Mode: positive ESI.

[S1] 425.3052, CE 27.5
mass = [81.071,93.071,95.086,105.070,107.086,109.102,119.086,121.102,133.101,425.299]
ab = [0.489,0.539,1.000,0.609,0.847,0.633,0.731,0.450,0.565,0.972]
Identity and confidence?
Not annotated.

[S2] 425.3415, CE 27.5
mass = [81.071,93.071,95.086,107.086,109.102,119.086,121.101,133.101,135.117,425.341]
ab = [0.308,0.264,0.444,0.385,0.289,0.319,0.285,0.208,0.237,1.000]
assignment = ["C6H9+","C7H9+","C7H11+","C8H11+","C8H13+","C9H11+","C9H13+","C10H13+","C10H15+","C29H45O2+ precursor"]
Annotation?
Ion C29H45O2+, likely [M+H]+ of C29H44O2; structure open. Confidence 0.83.

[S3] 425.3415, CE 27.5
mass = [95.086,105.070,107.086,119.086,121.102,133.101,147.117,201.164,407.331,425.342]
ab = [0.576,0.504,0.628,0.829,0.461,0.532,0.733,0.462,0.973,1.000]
assignment = ["C7H11+","C8H9+","C8H11+","C9H11+","C9H13+","C10H13+","C11H15+","C15H21+","C29H43O+ (loss of H2O)","C29H45O2+ precursor"]
Which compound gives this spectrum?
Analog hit: Asiatic Acid | CC1CCC2(C(=O)O)CCC3(C)C(=CCC4C5(C)CC(O)C(O)C(C)(CO)C5CCC43C)C2C1C | [M+H-H2O]+ | delta -46.0055 | -CH2O2. Ion formula C29H45O2+. The formula is firmer than the structure.

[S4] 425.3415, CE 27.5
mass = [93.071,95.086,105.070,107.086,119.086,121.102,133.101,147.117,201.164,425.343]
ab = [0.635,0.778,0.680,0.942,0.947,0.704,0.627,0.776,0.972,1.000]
assignment = ["C7H9+","C7H11+","C8H9+","C8H11+","C9H11+","C9H13+","C10H13+","C11H15+","C15H21+","C29H45O2+ precursor"]
What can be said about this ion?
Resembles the [M+H-H2O]+ spectrum of Asiatic Acid (CC1CCC2(C(=O)O)CCC3(C)C(=CCC4C5(C)CC(O)C(O)C(C)(CO)C5CCC43C)C2C1C, m/z 471.3469); the precursor differs by -CH2O2. Ion formula C29H45O2+. The scaffold is a hypothesis.

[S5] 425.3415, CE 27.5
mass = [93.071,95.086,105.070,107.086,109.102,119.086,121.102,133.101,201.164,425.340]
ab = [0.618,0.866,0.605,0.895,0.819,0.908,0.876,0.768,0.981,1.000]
assignment = ["C7H9+","C7H11+","C8H9+","C8H11+","C8H13+","C9H11+","C9H13+","C10H13+","C15H21+","C29H45O2+ precursor"]
What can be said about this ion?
Composition C29H45O2+; not identified further. Class: Prenol lipids. Confidence 0.99.

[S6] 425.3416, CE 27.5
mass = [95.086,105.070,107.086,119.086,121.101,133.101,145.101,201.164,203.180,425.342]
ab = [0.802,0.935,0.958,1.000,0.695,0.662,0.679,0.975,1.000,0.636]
assignment = ["C7H11+","C8H9+","C8H11+","C9H11+","C9H13+","C10H13+","C11H13+","C15H21+","C15H23+","C29H45O2+ precursor"]
Which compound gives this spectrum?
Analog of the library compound (CC(=CCCC(C)C1CCC2(C)C3=CCC4C(C)(C)C(=O)CCC4(C)C3CCC12C)C(=O)O); mass difference -30.0106, -CH2O. So [M+H]+ of C29H44O2. The link is tentative.

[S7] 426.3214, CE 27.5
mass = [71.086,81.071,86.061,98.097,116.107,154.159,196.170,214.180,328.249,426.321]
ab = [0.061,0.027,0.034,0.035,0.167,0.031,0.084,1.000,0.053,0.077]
assignment = ["C5H11+","","","","C6H14NO+","","C12H22NO+","C12H24NO2+","C18H34NO4+ (loss of C6H10O)","C24H44NO5+ precursor"]
Annotation?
Ion formula probably C24H44NO5+. Confidence 0.78.

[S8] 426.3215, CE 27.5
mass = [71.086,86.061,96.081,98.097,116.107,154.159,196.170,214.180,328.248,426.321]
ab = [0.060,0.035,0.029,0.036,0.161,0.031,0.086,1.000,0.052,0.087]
assignment = ["C5H11+","","","","C6H14NO+","","C12H22NO+","C12H24NO2+","C18H34NO4+ (loss of C6H10O)","C24H44NO5+ precursor"]
Which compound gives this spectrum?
Ion formula probably C24H44NO5+. Confidence 0.78.

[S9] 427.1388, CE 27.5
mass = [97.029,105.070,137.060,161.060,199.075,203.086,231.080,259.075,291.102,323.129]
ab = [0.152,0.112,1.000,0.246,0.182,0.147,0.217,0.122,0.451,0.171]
assignment = ["C5H5O2+","C8H9+","C8H9O2+","C10H9O2+","C13H11O2+","C16H11+","C17H11O+","C18H11O2+","C19H15O3+","C20H19O4+"]
Which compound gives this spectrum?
Composition C23H23O8+; not identified further. Confidence 0.93.

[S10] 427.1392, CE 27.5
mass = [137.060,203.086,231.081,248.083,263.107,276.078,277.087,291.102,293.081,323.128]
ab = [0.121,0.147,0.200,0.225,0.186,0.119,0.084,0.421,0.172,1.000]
assignment = ["C8H9O2+","C16H11+","C17H11O+","C17H12O2+•","C18H15O2+","C18H12O3+•","C18H13O3+","C19H15O3+","C18H13O4+","C20H19O4+"]
Which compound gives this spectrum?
Composition C23H23O8+; not identified further. Confidence 0.93.

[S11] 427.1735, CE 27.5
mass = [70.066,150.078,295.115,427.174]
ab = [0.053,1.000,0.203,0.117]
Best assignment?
Not annotated.

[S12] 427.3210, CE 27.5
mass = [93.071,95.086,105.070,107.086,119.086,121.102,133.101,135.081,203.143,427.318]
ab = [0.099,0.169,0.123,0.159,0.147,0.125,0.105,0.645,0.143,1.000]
assignment = ["C7H9+","C7H11+","C8H9+","C8H11+","C9H11+","C9H13+","C10H13+","C9H11O+","","C28H43O3+ precursor"]
Which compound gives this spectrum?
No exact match. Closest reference: enoxolone, CC1(C(=O)O)CCC2(C)CCC3(C)C(=CC(=O)C4C5(C)CCC(O)C(C)(C)C5CCC43C)C2C1 ([M+H-H2O]+ 453.3363), shifted by -26.0157 (-C2H2). That gives C28H43O3+. The link is tentative.

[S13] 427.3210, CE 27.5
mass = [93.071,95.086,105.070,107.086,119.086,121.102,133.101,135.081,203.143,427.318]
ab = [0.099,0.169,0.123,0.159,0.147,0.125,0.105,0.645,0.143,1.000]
assignment = ["C7H9+","C7H11+","C8H9+","C8H11+","C9H11+","C9H13+","C10H13+","C9H11O+","","C28H43O3+ precursor"]
What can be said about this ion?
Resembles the [M+H-H2O]+ spectrum of enoxolone (CC1(C(=O)O)CCC2(C)CCC3(C)C(=CC(=O)C4C5(C)CCC(O)C(C)(C)C5CCC43C)C2C1, m/z 453.3363); the precursor differs by -C2H2. That gives C28H43O3+. The link is tentative.

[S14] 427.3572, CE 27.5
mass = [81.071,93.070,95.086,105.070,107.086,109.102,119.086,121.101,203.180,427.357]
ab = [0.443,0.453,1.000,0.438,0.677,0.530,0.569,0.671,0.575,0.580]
assignment = ["C6H9+","C7H9+","C7H11+","C8H9+","C8H11+","C8H13+","C9H11+","C9H13+","C15H23+","C29H47O2+ precursor"]
What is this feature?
Composition C29H47O2+; not identified further. Class: Prenol lipids. Confidence 1.00.

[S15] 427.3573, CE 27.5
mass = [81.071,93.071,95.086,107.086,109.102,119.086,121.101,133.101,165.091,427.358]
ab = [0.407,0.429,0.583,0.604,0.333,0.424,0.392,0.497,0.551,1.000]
assignment = ["C6H9+","C7H9+","C7H11+","C8H11+","C8H13+","C9H11+","C9H13+","C10H13+","C10H13O2+","C29H47O2+ precursor"]
Annotation?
Level 3: related to the [M+H-H2O]+ ion of Dipterocarpol, CC(C)=CCCC(C)(O)C1CCC2(C)C1CCC1C3(C)CCC(=O)C(C)(C)C3CCC12C, with +O -CH2 (+1.9793 Da). That gives C29H47O2+. The link is tentative.

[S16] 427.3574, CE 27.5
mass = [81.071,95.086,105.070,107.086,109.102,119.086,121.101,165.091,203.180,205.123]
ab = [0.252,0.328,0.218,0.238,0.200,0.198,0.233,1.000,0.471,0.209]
assignment = ["C6H9+","C7H11+","C8H9+","C8H11+","C8H13+","C9H11+","C9H13+","C10H13O2+","C15H23+","C13H17O2+"]
What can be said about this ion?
Ion formula probably C29H47O2+. Confidence 0.72.
Chance of each structure for C29H46O2 [M+H]+: CC(C)=CCCC(C)=CCCC(C)CCCC1(C)CCc2c(C)c(O)c(C)c(C)c2O1 (0.44); other (0.56)

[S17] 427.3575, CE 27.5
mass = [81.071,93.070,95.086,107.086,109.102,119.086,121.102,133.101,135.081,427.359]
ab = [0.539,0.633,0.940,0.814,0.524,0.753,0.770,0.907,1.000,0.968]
assignment = ["C6H9+","C7H9+","C7H11+","C8H11+","C8H13+","C9H11+","C9H13+","C10H13+","C9H11O+","C29H47O2+ precursor"]
What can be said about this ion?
Level 3: related to the [M+H-2H2O]+ ion of Protopanaxadiol, CC(C)=CCCC(C)(O)C1CCC2(C)C1C(O)CC1C3(C)CCC(O)C(C)(C)C3CCC12C, with +O -CH2 (+1.9793 Da). That gives C29H47O2+. The scaffold is a hypothesis.

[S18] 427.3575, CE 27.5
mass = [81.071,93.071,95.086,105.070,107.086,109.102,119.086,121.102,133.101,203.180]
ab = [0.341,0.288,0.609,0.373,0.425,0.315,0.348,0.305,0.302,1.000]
assignment = ["C6H9+","C7H9+","C7H11+","C8H9+","C8H11+","C8H13+","C9H11+","C9H13+","C10H13+","C15H23+"]
Identity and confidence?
Level 3: related to the [M+H-H2O]+ ion of Dipterocarpol, CC(C)=CCCC(C)(O)C1CCC2(C)C1CCC1C3(C)CCC(=O)C(C)(C)C3CCC12C, with +O -CH2 (+1.9793 Da). Ion formula C29H47O2+. The formula is firmer than the structure.

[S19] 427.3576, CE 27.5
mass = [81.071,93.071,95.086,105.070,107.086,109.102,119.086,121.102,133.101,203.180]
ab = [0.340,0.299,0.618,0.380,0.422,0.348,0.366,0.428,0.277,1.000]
assignment = ["C6H9+","C7H9+","C7H11+","C8H9+","C8H11+","C8H13+","C9H11+","C9H13+","C10H13+","C15H23+"]
Annotation?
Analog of Allobetulin (CC1(C)CCC23CCC4(C)C(CCC5C6(C)CCC(O)C(C)(C)C6CCC54C)C2C1OC3); mass difference -16.0313, -CH4. So [M+H]+ of C29H46O2.

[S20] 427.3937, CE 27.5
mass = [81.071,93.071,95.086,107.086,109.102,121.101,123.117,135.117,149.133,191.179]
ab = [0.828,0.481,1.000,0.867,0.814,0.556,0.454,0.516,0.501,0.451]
assignment = ["C6H9+","C7H9+","C7H11+","C8H11+","C8H13+","C9H13+","C9H15+","C10H15+","C11H17+","C14H23+"]
Which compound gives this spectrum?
Ion C30H51O+, likely [M+H]+ of C30H50O; structure open. Confidence 0.94.
Chance of each structure for C30H50O [M+H]+: Friedelin, CC1C(=O)CCC2C1(C)CCC1C2(C)CCC2(C)C3CC(C)(C)CCC3(C)CCC12C (0.48); Germanicol, CC1(C)C=C2C3CCC4C5(C)CCC(O)C(C)(C)C5CCC4(C)C3(C)CCC2(C)CC1 (0.08); CC1C(=O)CCC2C1(C)CCC1(C)C3(C)CCC4(C)CCC(C)(C)CC4C3CCC21C (0.05); CC1CC(C)(C)CC2C1CCC1(C)C3CCC4(C)C(C)C(=O)CCC4C3(C)CCC21C (0.03); other (0.36)

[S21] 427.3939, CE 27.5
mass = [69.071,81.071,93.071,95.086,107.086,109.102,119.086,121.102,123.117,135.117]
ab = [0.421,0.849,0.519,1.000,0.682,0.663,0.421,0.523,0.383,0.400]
assignment = ["C5H9+","C6H9+","C7H9+","C7H11+","C8H11+","C8H13+","C9H11+","C9H13+","C9H15+","C10H15+"]
Identity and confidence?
Ion C30H51O+, likely [M+H]+ of C30H50O; structure open. Confidence 0.93.
Chance of each structure for C30H50O [M+H]+: Friedelin, CC1C(=O)CCC2C1(C)CCC1C2(C)CCC2(C)C3CC(C)(C)CCC3(C)CCC12C (0.48); Germanicol, CC1(C)C=C2C3CCC4C5(C)CCC(O)C(C)(C)C5CCC4(C)C3(C)CCC2(C)CC1 (0.08); CC1C(=O)CCC2C1(C)CCC1(C)C3(C)CCC4(C)CCC(C)(C)CC4C3CCC21C (0.05); CC1CC(C)(C)CC2C1CCC1(C)C3CCC4(C)C(C)C(=O)CCC4C3(C)CCC21C (0.03); other (0.36)

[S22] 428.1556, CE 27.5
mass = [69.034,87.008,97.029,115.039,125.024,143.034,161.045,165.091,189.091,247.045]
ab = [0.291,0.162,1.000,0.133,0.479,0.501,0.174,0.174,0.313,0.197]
assignment = ["C4H5O+","C3H3O3+","C5H5O2+","C5H7O3+","C6H5O3+","C6H7O4+","C6H9O5+","C10H13O2+","C12H13O2+","C9H11O8+"]
What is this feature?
Ion C19H26NO10+, likely [M+NH4]+ of C19H22O10; structure open. Confidence 0.99.

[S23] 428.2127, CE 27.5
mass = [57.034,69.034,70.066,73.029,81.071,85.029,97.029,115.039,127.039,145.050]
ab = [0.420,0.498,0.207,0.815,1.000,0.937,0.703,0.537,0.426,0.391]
assignment = ["C3H5O+","C4H5O+","","C3H5O2+","C6H9+","C4H5O2+","C5H5O2+","C5H7O3+","C6H7O3+","C6H9O4+"]
What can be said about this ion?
Composition C17H34NO11+; not identified further. Confidence 0.99.

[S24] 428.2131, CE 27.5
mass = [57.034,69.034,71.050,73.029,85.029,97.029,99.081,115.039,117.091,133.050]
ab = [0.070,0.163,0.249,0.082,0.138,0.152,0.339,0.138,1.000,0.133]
assignment = ["C3H5O+","C4H5O+","C4H7O+","C3H5O2+","C4H5O2+","C5H5O2+","C6H11O+","C5H7O3+","C6H13O2+","C5H9O4+"]
Annotation?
Ion C17H34NO11+, likely [M+NH4]+ of C17H30O11; structure open. Confidence 0.97.

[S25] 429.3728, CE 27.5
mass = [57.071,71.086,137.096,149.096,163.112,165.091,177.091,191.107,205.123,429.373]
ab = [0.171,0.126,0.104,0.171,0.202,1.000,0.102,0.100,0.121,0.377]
assignment = ["C4H9+","C5H11+","C9H13O+","C10H13O+","C11H15O+","C10H13O2+","C11H13O2+","C12H15O2+","C13H17O2+","C29H49O2+ precursor"]
What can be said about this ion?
Composition C29H49O2+; not identified further. Confidence 0.99.
Chance of each structure: Cc1c(C)c2c(c(C)c1O)C=CC(C)(CCCC(C)CCCC(C)CCCC(C)C)O2 as [M+H]+ (0.12); Tocopherylquinone, CC1=C(C)C(=O)C(CCC(C)(O)CCCC(C)CCCC(C)CCCC(C)C)=C(C)C1=O as [M+H-H2O]+ (0.09); Cc1c(C)c2c(c(C)c1O)CCC(C)(CCCC(C)CCCC(C)CCCC(C)(C)O)O2 as [M+H-H2O]+ (0.04); 13-hydroxy-alpha-tocopherol, Cc1c(C)c2c(c(C)c1O)CCC(C)(CCCC(C)CCCC(C)CCCC(C)CO)O2 as [M+H-H2O]+ (0.03); other (0.72)

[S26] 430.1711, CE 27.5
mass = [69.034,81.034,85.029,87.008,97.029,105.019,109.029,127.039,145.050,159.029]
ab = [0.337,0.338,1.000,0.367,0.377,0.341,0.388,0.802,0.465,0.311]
assignment = ["C4H5O+","C5H5O+","C4H5O2+","C3H3O3+","C5H5O2+","C3H5O4+","C6H5O2+","C6H7O3+","C6H9O4+","C6H7O5+"]
Annotation?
Ion C19H28NO10+, likely [M+NH4]+ of C19H24O10; structure open. Confidence 0.97.
Chance of each structure for C19H24O10 [M+NH4]+: C=CCc1ccc(OC2OC(COC(=O)CC(=O)O)C(O)C(O)C2O)c(OC)c1 (0.26); other (0.74)

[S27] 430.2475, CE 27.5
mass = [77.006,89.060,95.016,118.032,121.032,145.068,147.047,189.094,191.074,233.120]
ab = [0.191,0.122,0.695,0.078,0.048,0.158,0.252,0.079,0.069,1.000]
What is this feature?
Unassigned.

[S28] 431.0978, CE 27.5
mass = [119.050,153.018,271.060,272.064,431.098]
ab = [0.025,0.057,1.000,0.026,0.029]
assignment = ["","C7H5O4+","C15H11O5+","","C21H19O10+ precursor"]
What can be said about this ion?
Composition C21H19O10+; not identified further. Confidence 0.97.

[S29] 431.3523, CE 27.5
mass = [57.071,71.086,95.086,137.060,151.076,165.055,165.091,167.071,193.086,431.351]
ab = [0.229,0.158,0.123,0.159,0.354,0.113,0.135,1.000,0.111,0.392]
assignment = ["C4H9+","C5H11+","C7H11+","C8H9O2+","C9H11O2+","C9H9O3+","C10H13O2+","C9H11O3+","C11H13O3+","C28H47O3+ precursor"]
Which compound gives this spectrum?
Composition C28H47O3+; not identified further. Confidence 0.99.

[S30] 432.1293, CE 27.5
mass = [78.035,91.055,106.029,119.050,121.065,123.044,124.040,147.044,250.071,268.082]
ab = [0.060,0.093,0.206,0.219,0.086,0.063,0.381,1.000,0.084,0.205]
assignment = ["C5H4N+","C7H7+","C6H4NO+","C8H7O+","C8H9O+","C7H7O2+","C6H6NO2+","C9H7O2+","C12H12NO5+","C12H14NO6+"]
What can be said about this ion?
Ion C21H22NO9+, likely [M+H]+ of C21H21NO9; structure open. Confidence 0.91.
Chance of each structure for C21H21NO9 [M+H]+: O=C(C=Cc1ccc(O)cc1)OC1OC(COC(=O)c2cccnc2)C(O)C(O)C1O (in silico) (0.15); O=C(C=Cc1ccc(O)cc1)OCC1OC(OC(=O)c2cccnc2)C(O)C(O)C1O (in silico) (0.04); other (0.81)

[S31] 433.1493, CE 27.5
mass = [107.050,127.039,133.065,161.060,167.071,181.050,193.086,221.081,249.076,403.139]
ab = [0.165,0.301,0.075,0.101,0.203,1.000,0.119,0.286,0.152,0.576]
assignment = ["C7H7O+","C6H7O3+","C9H9O+","C10H9O2+","C9H11O3+","C9H9O4+","C11H13O3+","C12H13O4+","C13H13O5+","C21H23O8+ (loss of CH2O)"]
Which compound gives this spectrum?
Ion C22H25O9+, likely [M+H]+ of C22H24O9; structure open. Confidence 0.84.
Chance of each structure for C22H24O9 [M+H]+: C=C(C(=O)c1cc(OC)c(O)c(OC)c1)C(CO)C(=O)c1cc(OC)c(O)c(OC)c1 (0.18); COc1cc(C2OC(=O)C3C(c4cc(OC)c(O)c(OC)c4)OCC23)cc(OC)c1O (in silico) (0.09); other (0.73)

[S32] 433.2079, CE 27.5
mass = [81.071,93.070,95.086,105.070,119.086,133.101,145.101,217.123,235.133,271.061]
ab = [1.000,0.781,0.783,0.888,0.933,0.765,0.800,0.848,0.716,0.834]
assignment = ["C6H9+","C7H9+","C7H11+","C8H9+","C9H11+","C10H13+","C11H13+","C14H17O2+","C14H19O3+",""]
Identity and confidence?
Ion C20H33O10+, likely [M+H]+ of C20H32O10; structure open. Confidence 0.91.

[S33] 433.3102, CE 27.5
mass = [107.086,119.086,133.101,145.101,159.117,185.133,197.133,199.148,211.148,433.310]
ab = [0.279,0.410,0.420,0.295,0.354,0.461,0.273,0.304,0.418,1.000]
assignment = ["C8H11+","C9H11+","C10H13+","C11H13+","C12H15+","C14H17+","C15H17+","C15H19+","C16H19+","C30H41O2+ precursor"]
Which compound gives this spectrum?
Composition C30H41O2+; not identified further. Confidence 1.00.

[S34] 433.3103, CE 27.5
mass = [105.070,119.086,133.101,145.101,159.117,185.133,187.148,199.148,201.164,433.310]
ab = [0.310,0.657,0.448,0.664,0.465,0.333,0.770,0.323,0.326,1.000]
assignment = ["C8H9+","C9H11+","C10H13+","C11H13+","C12H15+","C14H17+","C14H19+","C15H19+","C15H21+","C30H41O2+ precursor"]
What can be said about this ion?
Composition C30H41O2+; not identified further. Confidence 0.99.

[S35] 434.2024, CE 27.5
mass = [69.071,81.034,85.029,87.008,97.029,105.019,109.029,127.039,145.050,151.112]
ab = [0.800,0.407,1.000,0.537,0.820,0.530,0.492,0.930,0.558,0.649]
assignment = ["C5H9+","C5H5O+","C4H5O2+","C3H3O3+","C5H5O2+","C3H5O4+","C6H5O2+","C6H7O3+","C6H9O4+","C10H15O+"]
Annotation?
Ion C19H32NO10+, likely [M+NH4]+ of C19H28O10; structure open. Confidence 0.97.

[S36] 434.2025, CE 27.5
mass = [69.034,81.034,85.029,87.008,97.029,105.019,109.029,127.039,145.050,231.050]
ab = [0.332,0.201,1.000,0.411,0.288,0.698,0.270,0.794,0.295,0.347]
assignment = ["C4H5O+","C5H5O+","C4H5O2+","C3H3O3+","C5H5O2+","C3H5O4+","C6H5O2+","C6H7O3+","C6H9O4+","C9H11O7+"]
What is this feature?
Ion C19H32NO10+, likely [M+NH4]+ of C19H28O10; structure open. Confidence 0.95.

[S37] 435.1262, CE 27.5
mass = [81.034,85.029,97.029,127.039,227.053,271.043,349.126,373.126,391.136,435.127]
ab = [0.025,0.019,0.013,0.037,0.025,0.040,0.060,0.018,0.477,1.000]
assignment = ["C5H5O+","","","C6H7O3+","C8H12NaO6+","C9H12NaO8+","C16H22NaO7+ (loss of C3H2O3)","","C18H24NaO8+ (loss of CO2)","C19H24NaO10+ precursor"]
Annotation?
Ion C19H24NaO10+, likely [M+Na]+ of C19H24O10; structure open. Confidence 0.96.
Chance of each structure for C19H24O10 [M+Na]+: C=CCc1ccc(OC2OC(COC(=O)CC(=O)O)C(O)C(O)C2O)c(OC)c1 (0.45); other (0.55)

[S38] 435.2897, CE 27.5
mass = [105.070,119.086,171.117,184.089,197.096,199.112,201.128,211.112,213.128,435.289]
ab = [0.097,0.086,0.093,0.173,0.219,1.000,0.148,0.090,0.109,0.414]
assignment = ["C8H9+","C9H11+","C13H15+","C13H12O+•","C14H13O+","C14H15O+","C14H17O+","C15H15O+","C15H17O+","C29H39O3+ precursor"]
Annotation?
Composition C29H39O3+; not identified further. Confidence 1.00.

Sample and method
Organism listed for the study: Perilla frutescens
MS platform: Q Exactive
Dataset: Reference metabolome of Perilla frutescens, several tissues, redundant spectra removed
